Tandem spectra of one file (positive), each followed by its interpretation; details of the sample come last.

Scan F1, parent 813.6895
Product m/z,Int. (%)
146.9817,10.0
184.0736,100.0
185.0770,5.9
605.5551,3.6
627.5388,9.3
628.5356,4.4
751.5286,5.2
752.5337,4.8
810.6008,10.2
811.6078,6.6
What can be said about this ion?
Ion C47H94N2O6P+, likely [M+H]+ of C47H93N2O6P; structure open. Likely class: Sphingolipids. (p = 0.93). Retention 9.0 min.
Assigned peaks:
184.0736 C5H15NO4P+

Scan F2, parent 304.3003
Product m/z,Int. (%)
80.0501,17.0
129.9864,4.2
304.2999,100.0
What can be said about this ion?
[M]+ of C21H38N: Cetylpyridinium, CCCCCCCCCCCCCCCC[n+]1ccccc1, or an isomer much like it. Likely class: Pyridines and derivatives. (p = 0.91). Retention 12.0 min.
Ranked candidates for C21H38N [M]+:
Cetylpyridinium, CCCCCCCCCCCCCCCC[n+]1ccccc1, p=91%
something else, p=9%
Assigned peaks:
304.2999 C21H38N+ (precursor)
80.0501 C5H6N+

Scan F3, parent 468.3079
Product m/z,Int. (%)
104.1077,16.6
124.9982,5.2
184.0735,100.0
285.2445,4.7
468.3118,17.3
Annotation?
The ion is C22H47NO7P+. Likely class: Glycerophospholipids. (p = 1.00). Retention 5.8 min.
Assigned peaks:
468.3118 C22H47NO7P+ (precursor)
184.0735 C5H15NO4P+
104.1077 C5H14NO+

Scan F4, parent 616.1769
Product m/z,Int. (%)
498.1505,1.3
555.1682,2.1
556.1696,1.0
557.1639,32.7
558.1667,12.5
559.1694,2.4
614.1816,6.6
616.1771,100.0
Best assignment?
Formula only (level 4): ion C33H23FN7O5+; adduct uncertain. Retention 5.7 min.

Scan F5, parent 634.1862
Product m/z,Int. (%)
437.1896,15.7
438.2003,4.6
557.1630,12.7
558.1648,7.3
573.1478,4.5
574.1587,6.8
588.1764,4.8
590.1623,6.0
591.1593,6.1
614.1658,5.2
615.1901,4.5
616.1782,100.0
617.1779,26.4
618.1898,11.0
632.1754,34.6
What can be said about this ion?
Best formula C26H31ClF3N5O8 as [M+H]+; not identified further. Retention 5.7 min.
Assigned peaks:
616.1782 C26H30ClF3N5O7+ (H2O lost)
590.1623 C24H28ClF3N5O7+ (C2H4O lost)
574.1587 C25H28ClF3N3O7+ (CH4N2O lost)

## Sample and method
Organism: Mus musculus
Mass spectrometer: impact
Preparation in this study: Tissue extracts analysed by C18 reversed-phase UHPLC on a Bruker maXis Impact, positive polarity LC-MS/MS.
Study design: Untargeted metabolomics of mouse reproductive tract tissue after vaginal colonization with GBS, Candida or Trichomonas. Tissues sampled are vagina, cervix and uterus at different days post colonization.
Sample: material: vagina; method: C18 RP-UHPLC positive maXis Impact; treatment: Trichomonas colonization
Tags: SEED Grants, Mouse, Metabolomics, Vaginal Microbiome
